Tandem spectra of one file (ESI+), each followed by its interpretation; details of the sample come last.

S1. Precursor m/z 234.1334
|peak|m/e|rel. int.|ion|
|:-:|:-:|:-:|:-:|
|1|93.0704|21||
|2|107.0858|26||
|3|125.0962|203|C8H13O+|
|4|135.0806|21||
|5|153.0910|999|C9H13O2+ loss of CH7NO3|
|6|181.0859|295|C10H13O3+ loss of 2 H2O + NH3|
|7|199.0965|358|C10H15O4+ loss of H2O + NH3|
Result: Ion C10H20NO5+, likely [M+NH4]+ of C10H16O5; structure open. Retention time: 247 s.

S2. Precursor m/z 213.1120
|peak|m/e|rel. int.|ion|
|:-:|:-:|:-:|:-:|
|1|83.0862|47|C6H11+|
|2|85.0654|49|C5H9O+|
|3|88.0761|125||
|4|91.0548|76|C7H7+|
|5|93.0703|98|C7H9+|
|6|95.0496|204|C6H7O+|
|7|95.0860|40|C7H11+|
|8|97.0654|61|C6H9O+|
|9|99.0445|55|C5H7O2+|
|10|105.0339|54|C7H5O+|
|11|105.0705|42|C8H9+|
|12|107.0859|147|C8H11+|
|13|109.0650|78|C7H9O+|
|14|111.0809|47|C7H11O+|
|15|113.0599|263|C6H9O2+|
|16|117.0700|110|C9H9+ loss of C2H8O4|
|17|121.1014|49||
|18|131.0857|184|C10H11+ loss of CH6O4|
|19|135.0804|139|C9H11O+ loss of C2H6O3|
|20|149.0962|290|C10H13O+ loss of CH2O2 + H2O|
|21|153.0909|85|C9H13O2+ loss of C2H4O2|
|22|159.0804|231|C11H11O+ loss of 3 H2O|
|23|163.0754|47|C10H11O2+ loss of CH6O2|
|24|167.1067|74|C10H15O2+ loss of CH2O2|
|25|177.0910|999|C11H13O2+ loss of 2 H2O|
|26|195.1018|376|C11H15O3+ loss of H2O|
|27|195.1189|92||
|28|213.1113|239|C11H17O4+ (precursor)|
Result: Ion C11H17O4+, likely [M+H]+ of C11H16O4; structure open. Retention time: 251 s.
Candidates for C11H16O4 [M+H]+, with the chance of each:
- 1-(2-methyl-5-oxooxolan-2-yl)hexane-2,5-dione, CC(=O)CCC(=O)CC1(C)CCC(=O)O1 (27%)
- 4-[(2-methyl-5-oxooxolan-2-yl)methyl]pent-4-enoic acid, C=C(CCC(=O)O)CC1(C)CCC(=O)O1 (4%)
- something else (69%)

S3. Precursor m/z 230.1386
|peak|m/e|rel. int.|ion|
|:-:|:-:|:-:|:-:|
|1|83.0496|28||
|2|91.0547|25||
|3|93.0702|28||
|4|95.0495|91|C6H7O+|
|5|107.0858|104|C8H11+|
|6|112.1124|42||
|7|117.0701|61|C9H9+|
|8|121.1014|25||
|9|130.1226|48||
|10|131.0856|105|C10H11+ loss of CH9NO4|
|11|135.0805|36||
|12|149.0960|288|C10H13O+ loss of CH7NO3|
|13|159.0804|141|C11H11O+ loss of H9NO3|
|14|167.1066|83|C10H15O2+ loss of CH5NO2|
|15|174.1124|139|C8H16NO3+ loss of C3H4O|
|16|177.0909|999|C11H13O2+ loss of 2 H2O + NH3|
|17|195.1015|919|C11H15O3+ loss of H2O + NH3|
|18|213.1120|919|C11H17O4+ loss of NH3|
|19|230.1380|35|C11H20NO4+ (precursor)|
Result: Ion C11H20NO4+, likely [M+NH4]+ of C11H16O4; structure open. Retention time: 275 s.

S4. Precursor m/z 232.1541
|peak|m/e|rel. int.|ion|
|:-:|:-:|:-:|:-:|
|1|83.0493|151|C5H7O+|
|2|86.0967|166||
|3|93.0701|173|C7H9+|
|4|95.0497|162|C6H7O+|
|5|97.0652|324|C6H9O+|
|6|99.0445|212|C5H7O2+|
|7|107.0861|202|C8H11+|
|8|109.0651|159|C7H9O+|
|9|109.1012|191|C8H13+|
|10|111.0443|364|C6H7O2+|
|11|113.0599|166|C6H9O2+|
|12|119.0854|178|C9H11+|
|13|121.0650|151|C8H9O+|
|14|127.0753|181|C7H11O2+|
|15|133.1010|342|C10H13+ loss of CH9NO4|
|16|135.1161|144||
|17|137.0960|165|C9H13O+ loss of C2H9NO3|
|18|145.0497|211|C6H9O4+ loss of C5H13N|
|19|151.1119|456|C10H15O+ loss of CH7NO3|
|20|161.0961|389|C11H13O+ loss of H9NO3|
|21|168.1382|190|C10H18NO+ loss of CH2O2 + H2O|
|22|179.1065|976|C11H15O2+ loss of 2 H2O + NH3|
|23|196.1328|892|C11H18NO2+ loss of 2 H2O|
|24|197.1173|796|C11H17O3+ loss of H2O + NH3|
|25|214.1434|999|C11H20NO3+ loss of H2O|
|26|215.0908|158||
|27|215.1274|222|C11H19O4+ loss of NH3|
|28|232.1517|164||
Result: Composition C11H22NO4+; not identified further. Retention time: 238 s.

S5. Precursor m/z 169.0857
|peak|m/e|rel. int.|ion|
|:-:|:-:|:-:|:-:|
|1|79.0548|188|C6H7+ loss of C3H6O3|
|2|81.0704|348|C6H9+ loss of C3H4O3|
|3|86.9561|25||
|4|91.0547|67|C7H7+ loss of C2H6O3|
|5|93.0705|27||
|6|95.0497|46|C6H7O+ loss of C3H6O2|
|7|95.0860|559|C7H11+ loss of C2H2O3|
|8|99.0444|222|C5H7O2+ loss of C4H6O|
|9|105.0702|250|C8H9+ loss of CH2O2 + H2O|
|10|107.0859|37||
|11|109.0651|431|C7H9O+ loss of C2H4O2|
|12|111.0442|44|C6H7O2+ loss of C3H6O|
|13|123.0806|999|C8H11O+ loss of CH2O2|
|14|124.1123|24||
|15|125.1075|33||
|16|127.0752|41|C7H11O2+ loss of C2H2O|
|17|133.0647|84|C9H9O+ loss of 2 H2O|
|18|141.0907|46|C8H13O2+ loss of CO|
|19|151.0753|345|C9H11O2+ loss of H2O|
|20|169.0860|548|C9H13O3+ (precursor)|
Result: Composition C9H13O3+; not identified further. Retention time: 232 s.

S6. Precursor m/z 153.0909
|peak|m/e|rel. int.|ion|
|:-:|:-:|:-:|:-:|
|1|79.0548|842|C6H7+ loss of C3H6O2|
|2|80.0582|54||
|3|81.0704|203|C6H9+ loss of C3H4O2|
|4|83.0498|29||
|5|83.0861|20||
|6|91.0548|94|C7H7+ loss of C2H6O2|
|7|93.0704|236|C7H9+ loss of C2H4O2|
|8|95.0495|67|C6H7O+ loss of C3H6O|
|9|95.0860|24||
|10|97.0652|31||
|11|97.1016|131|C7H13+ loss of C2O2|
|12|105.0702|29||
|13|107.0858|886|C8H11+ loss of CH2O2|
|14|109.0649|66|C7H9O+ loss of C2H4O|
|15|111.0443|26||
|16|111.0807|336|C7H11O+ loss of C2H2O|
|17|117.0701|60|C9H9+ loss of 2 H2O|
|18|125.0962|999|C8H13O+ loss of CO|
|19|135.0804|382|C9H11O+ loss of H2O|
|20|153.0909|663|C9H13O2+ (precursor)|
Result: Composition C9H13O2+; not identified further. Possibly formed in the source. May be an in-source fragment of S1. Retention time: 243 s.

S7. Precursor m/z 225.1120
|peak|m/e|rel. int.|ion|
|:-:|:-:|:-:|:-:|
|1|81.0705|127|C6H9+|
|2|91.0547|120|C7H7+|
|3|95.0497|270|C6H7O+|
|4|99.0445|154|C5H7O2+|
|5|107.0495|207|C7H7O+|
|6|107.0861|123|C8H11+|
|7|109.0650|358|C7H9O+|
|8|111.0443|308|C6H7O2+|
|9|113.0600|476|C6H9O2+|
|10|119.0855|356|C9H11+|
|11|121.1013|148||
|12|123.0804|300|C8H11O+|
|13|125.0596|124|C7H9O2+|
|14|133.1014|162|C10H13+ loss of C2H4O4|
|15|137.0960|378|C9H13O+ loss of C3H4O3|
|16|143.0851|123|C11H11+ loss of CH6O4|
|17|147.0803|354|C10H11O+ loss of C2H6O3|
|18|149.0966|125|C10H13O+ loss of C2H4O3|
|19|151.0759|131|C9H11O2+ loss of C3H6O2|
|20|151.1125|144|C10H15O+ loss of C2H2O3|
|21|161.0962|597|C11H13O+ loss of CH2O2 + H2O|
|22|165.0908|921|C10H13O2+ loss of C2H4O2|
|23|167.0706|118|C9H11O3+ loss of C3H6O|
|24|179.1068|999|C11H15O2+ loss of CH2O2|
|25|183.1020|229|C10H15O3+ loss of C2H2O|
|26|189.0912|321|C12H13O2+ loss of 2 H2O|
|27|207.1016|628|C12H15O3+ loss of H2O|
|28|225.1107|395|C12H17O4+ (precursor)|
Result: Composition C12H17O4+; not identified further. Retention time: 265 s.

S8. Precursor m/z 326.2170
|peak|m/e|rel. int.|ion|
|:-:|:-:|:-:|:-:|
|1|87.0446|66|C4H7O2+|
|2|89.0602|999|C4H9O2+|
|3|131.0703|26||
|4|133.0859|745|C6H13O3+|
|5|177.1121|107|C8H17O4+|
|6|221.1380|41|C10H21O5+|
|7|309.1906|37||
|8|326.2170|499|C14H32NO7+ (precursor)|
Result: Ion C14H32NO7+, likely [M+NH4]+ of C14H28O7; structure open. Retention time: 237 s.
Candidates, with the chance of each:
- 21-Crown-7, C1COCCOCCOCCOCCOCCOCCO1 as [M+NH4]+ (45%)
- C=COCCOCCOCCOCCOCCOCCO as [M+NH4]+ (12%)
- 2-methyl-1,3,6,9,12,15,18-heptaoxacycloicosane, CC1OCCOCCOCCOCCOCCOCCO1 as [M+NH4]+ (7%)
- NCCOCCOCCOCCOCCOCCOCCO as [M+H]+ (3%)
- something else (33%)

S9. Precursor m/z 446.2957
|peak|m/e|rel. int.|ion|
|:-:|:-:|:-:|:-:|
|1|87.0446|59|C4H7O2+|
|2|89.0602|851|C4H9O2+|
|3|103.0757|999|C5H11O2+|
|4|117.0912|23||
|5|131.0704|23||
|6|133.0860|563|C6H13O3+|
|7|147.1015|368|C7H15O3+|
|8|177.1122|149|C8H17O4+|
|9|221.1379|28||
|10|429.2688|158||
Result: Ion C19H44NO10+, likely [M+NH4]+ of C19H40O10; structure open. Class: Organooxygen compounds. Retention time: 263 s.
Candidates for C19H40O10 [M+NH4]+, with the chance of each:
- nonaethylene glycol monomethyl ether, COCCOCCOCCOCCOCCOCCOCCOCCOCCO (50%)
- something else (50%)

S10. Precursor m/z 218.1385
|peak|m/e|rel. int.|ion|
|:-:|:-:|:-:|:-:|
|1|93.0703|45|C7H9+|
|2|95.0860|100|C7H11+|
|3|105.0702|24||
|4|109.1015|55|C8H13+|
|5|111.0808|32||
|6|113.0600|20||
|7|119.0857|199|C9H11+ loss of CH9NO4|
|8|123.0805|62|C8H11O+ loss of C2H9NO3|
|9|137.0961|584|C9H13O+ loss of CH7NO3|
|10|147.0803|54|C10H11O+ loss of H9NO3|
|11|155.1066|165|C9H15O2+ loss of CH5NO2|
|12|165.0910|999|C10H13O2+ loss of 2 H2O + NH3|
|13|183.1016|785|C10H15O3+ loss of H2O + NH3|
|14|201.1121|667|C10H17O4+ loss of NH3|
Result: Composition C10H20NO4+; not identified further. Retention time: 278 s.

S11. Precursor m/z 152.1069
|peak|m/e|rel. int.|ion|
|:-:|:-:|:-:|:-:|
|1|79.0548|999|C6H7+ loss of C3H7NO|
|2|80.0499|21||
|3|81.0705|239|C6H9+ loss of C3H5NO|
|4|82.0656|337|C5H8N+ loss of C4H6O|
|5|83.0735|66||
|6|83.0861|88|C6H11+ loss of C3H3NO|
|7|91.0547|115|C7H7+ loss of C2H7NO|
|8|93.0703|104|C7H9+ loss of C2H5NO|
|9|95.0497|23||
|10|95.0735|22||
|11|96.0811|91|C6H10N+ loss of C3H4O|
|12|97.1016|28||
|13|105.0703|68|C8H9+ loss of CH5NO|
|14|107.0858|396|C8H11+ loss of CH3NO|
|15|109.0652|45|C7H9O+ loss of C2H5N|
|16|109.0888|39||
|17|110.0603|31||
|18|124.1122|646|C8H14N+ loss of CO|
|19|135.0806|101|C9H11O+ loss of NH3|
|20|152.1068|102|C9H14NO+ (precursor)|
Result: Composition C9H14NO+; not identified further. Retention time: 244 s.

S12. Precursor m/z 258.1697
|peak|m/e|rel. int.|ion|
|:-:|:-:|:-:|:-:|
|1|95.0496|621|C6H7O+|
|2|97.0649|44|C6H9O+|
|3|99.0444|81|C5H7O2+|
|4|105.0698|38||
|5|107.0494|591|C7H7O+|
|6|107.0857|39||
|7|109.0651|108|C7H9O+|
|8|113.0598|83|C6H9O2+|
|9|123.0804|55|C8H11O+|
|10|127.0754|44|C7H11O2+|
|11|141.0913|118|C8H13O2+|
|12|145.1012|83|C11H13+|
|13|147.0805|173|C10H11O+|
|14|159.1170|52|C12H15+ loss of CH9NO4|
|15|163.1120|192|C11H15O+ loss of C2H9NO3|
|16|165.0910|907|C10H13O2+ loss of C3H11NO2|
|17|169.1012|39||
|18|177.0906|45|C11H13O2+ loss of C2H11NO2|
|19|181.0859|41|C10H13O3+ loss of C3H11NO|
|20|187.1113|270|C13H15O+ loss of H9NO3|
|21|195.1010|43||
|22|205.1223|999|C13H17O2+ loss of 2 H2O + NH3|
|23|222.1201|51||
|24|223.0968|89||
|25|223.1327|710|C13H19O3+ loss of H2O + NH3|
|26|241.1069|58||
|27|241.1428|38||
|28|258.1699|73|C13H24NO4+ (precursor)|
Result: Ion C13H24NO4+, likely [M+NH4]+ of C13H20O4; structure open. Retention time: 279 s.

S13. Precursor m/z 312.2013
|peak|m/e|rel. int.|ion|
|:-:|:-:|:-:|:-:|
|1|87.0446|999|C4H7O2+|
|2|89.0602|42|C4H9O2+|
|3|131.0703|69|C6H11O3+|
|4|157.0859|32||
|5|175.0964|269||
|6|263.1487|64|C12H23O6+ loss of CH7NO|
|7|280.1750|45||
|8|312.2014|123|C13H30NO7+ (precursor)|
Result: Ion C13H30NO7+, likely [M+NH4]+ of C13H26O7; structure open. Class: Organooxygen compounds. Retention time: 240 s.
Candidates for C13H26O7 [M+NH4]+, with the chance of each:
- COCCOCCOCCOCCOCCOC(C)=O (18%)
- 2-methoxy-1,4,7,10,13,16-hexaoxacyclooctadecane, COC1COCCOCCOCCOCCOCCO1 (7%)
- COCCOCCOCCOCCOCCOCC=O (3%)
- something else (72%)

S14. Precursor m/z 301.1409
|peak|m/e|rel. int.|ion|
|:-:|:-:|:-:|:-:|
|1|87.0446|63|C4H7O2+|
|2|89.0602|999|C4H9O2+|
|3|90.0191|135||
|4|107.0262|789|C4H8ClO+|
|5|125.0364|21||
|6|133.0860|388|C6H13O3+|
|7|151.0520|341|C6H12ClO2+|
|8|177.1122|43|C8H17O4+|
|9|195.0784|122|C8H16ClO3+|
|10|284.1335|52||
|11|301.1421|62|C12H26ClO6+ (precursor)|
Result: Ion C12H26ClO6+, likely [M+H]+ of C12H25ClO6; structure open. Class: Organooxygen compounds. Retention time: 266 s.
Candidates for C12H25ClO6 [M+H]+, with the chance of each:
- OCCOCCOCCOCCOCCOCCCl (48%)
- something else (52%)

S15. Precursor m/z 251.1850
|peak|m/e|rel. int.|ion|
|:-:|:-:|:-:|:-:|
|1|81.0705|123|C6H9+|
|2|83.0862|23||
|3|85.0653|37||
|4|99.0809|340|C6H11O+|
|5|115.0756|55|C6H11O2+|
|6|117.0912|999|C6H13O2+|
|7|135.1016|37||
|8|157.1226|53|C9H17O2+ loss of C3H10O3|
|9|175.1329|146|C9H19O3+ loss of C3H8O2|
|10|193.0834|83||
|11|193.1430|40|C9H21O4+ loss of C3H6O|
|12|233.1742|22||
|13|251.1849|246|C12H27O5+ (precursor)|
Result: Composition C12H27O5+; not identified further. Class: Organooxygen compounds. Retention time: 277 s.

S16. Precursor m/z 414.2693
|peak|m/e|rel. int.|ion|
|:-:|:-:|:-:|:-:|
|1|87.0446|174|C4H7O2+|
|2|89.0602|999|C4H9O2+|
|3|131.0703|54|C6H11O3+|
|4|133.0859|579|C6H13O3+|
|5|175.0966|34||
|6|177.1120|122|C8H17O4+|
|7|397.2428|51||
|8|414.2694|343|C18H40NO9+ (precursor)|
Result: Composition C18H40NO9+; not identified further. Class: Organooxygen compounds. Retention time: 270 s.
Candidates, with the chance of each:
- C=COCCOCCOCCOCCOCCOCCOCCOCCO as [M+NH4]+ (45%)
- NCCOCCOCCOCCOCCOCCOCCOCCOCCO as [M+H]+ (21%)
- CCCC(=O)OCCOCCOCCOCCOCCOCCOCCO as [M+NH4]+ (4%)
- something else (30%)

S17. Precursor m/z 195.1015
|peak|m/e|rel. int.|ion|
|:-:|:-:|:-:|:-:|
|1|79.0548|173|C6H7+|
|2|81.0704|121|C6H9+|
|3|83.0498|81|C5H7O+|
|4|85.0289|162|C4H5O2+|
|5|89.0602|65||
|6|91.0547|199|C7H7+|
|7|93.0703|224|C7H9+|
|8|95.0496|345|C6H7O+|
|9|105.0704|127|C8H9+ loss of C3H6O3|
|10|107.0858|415|C8H11+ loss of C3H4O3|
|11|109.0652|45|C7H9O+ loss of C4H6O2|
|12|117.0701|155|C9H9+ loss of C2H6O3|
|13|119.0857|43|C9H11+ loss of C2H4O3|
|14|121.0649|48|C8H9O+ loss of C3H6O2|
|15|121.1013|226||
|16|123.0808|73|C8H11O+ loss of C3H4O2|
|17|125.0598|53|C7H9O2+ loss of C4H6O|
|18|125.0962|521|C8H13O+ loss of C3H2O2|
|19|131.0856|610|C10H11+ loss of CH2O2 + H2O|
|20|133.1017|43|C10H13+ loss of CH2O3|
|21|135.0804|237|C9H11O+ loss of C2H4O2|
|22|139.1120|111|C9H15O+ loss of C2O2|
|23|149.0961|713|C10H13O+ loss of CH2O2|
|24|153.0909|477|C9H13O2+ loss of C2H2O|
|25|159.0804|414|C11H11O+ loss of 2 H2O|
|26|167.1066|216|C10H15O2+ loss of CO|
|27|177.0909|999|C11H13O2+ loss of H2O|
|28|195.1018|759|C11H15O3+ (precursor)|
Result: Composition C11H15O3+; not identified further. Retention time: 276 s.

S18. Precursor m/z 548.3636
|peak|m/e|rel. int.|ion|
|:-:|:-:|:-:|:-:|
|1|87.0447|110|C4H7O2+|
|2|89.0602|999|C4H9O2+|
|3|91.9497|58||
|4|96.0110|32||
|5|103.0394|226|C4H7O3+|
|6|106.9990|29||
|7|107.0712|33||
|8|131.0701|70|C6H11O3+|
|9|133.0860|909|C6H13O3+|
|10|177.1120|311|C8H17O4+|
|11|283.1769|44||
|12|452.6693|43||
|13|503.3065|159|C22H47O12+ loss of C2H7N|
|14|548.3661|65|C24H54NO12+ (precursor)|
Result: Ion C24H54NO12+, likely [M+NH4]+ of C24H50O12; structure open. Class: Organooxygen compounds. Retention time: 258 s.
Candidates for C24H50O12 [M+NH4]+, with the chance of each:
- CCOCCOCCOCCOCCOCCOCCOCCOCCOCCOCCOCCO (in silico) (13%)
- something else (87%)

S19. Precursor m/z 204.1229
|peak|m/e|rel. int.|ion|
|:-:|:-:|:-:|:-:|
|1|79.0548|101|C6H7+|
|2|81.0704|206|C6H9+|
|3|95.0859|263|C7H11+|
|4|101.0237|25||
|5|105.0702|97|C8H9+ loss of CH9NO4|
|6|123.0806|999|C8H11O+ loss of CH7NO3|
|7|141.0909|377|C8H13O2+ loss of CH5NO2|
|8|151.0753|321|C9H11O2+ loss of 2 H2O + NH3|
|9|169.0858|357|C9H13O3+ loss of H2O + NH3|
|10|187.0964|667|C9H15O4+ loss of NH3|
Result: Composition C9H18NO4+; not identified further. Retention time: 238 s.

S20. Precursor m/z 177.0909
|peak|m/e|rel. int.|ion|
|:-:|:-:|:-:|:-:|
|1|79.0549|63|C6H7+ loss of C5H6O2|
|2|83.0497|91|C5H7O+ loss of C6H6O|
|3|91.0548|88|C7H7+ loss of C4H6O2|
|4|93.0703|71|C7H9+ loss of C4H4O2|
|5|95.0495|387|C6H7O+ loss of C5H6O|
|6|105.0703|80|C8H9+ loss of C3H4O2|
|7|107.0858|135|C8H11+ loss of C3H2O2|
|8|117.0699|233|C9H9+ loss of C2H4O2|
|9|121.0295|48|C7H5O2+ loss of C4H8|
|10|121.1015|62||
|11|128.9506|108||
|12|131.0857|372|C10H11+ loss of CH2O2|
|13|135.0808|85|C9H11O+ loss of C2H2O|
|14|146.9620|47||
|15|149.0233|493||
|16|149.0600|42|C9H9O2+ loss of C2H4|
|17|149.0961|299|C10H13O+ loss of CO|
|18|159.0804|645|C11H11O+ loss of H2O|
|19|159.1169|108||
|20|177.0905|999|C11H13O2+ (precursor)|
Result: Composition C11H13O2+; not identified further. Co-elutes with S17, which gives this ion as a fragment: possibly formed in the source. Retention time: 275 s.

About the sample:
Mass spectrometer: Q Exactive
Sample metadata: run type: blank
Title: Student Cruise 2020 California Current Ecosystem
Keywords: DOM, Ocean, CCE
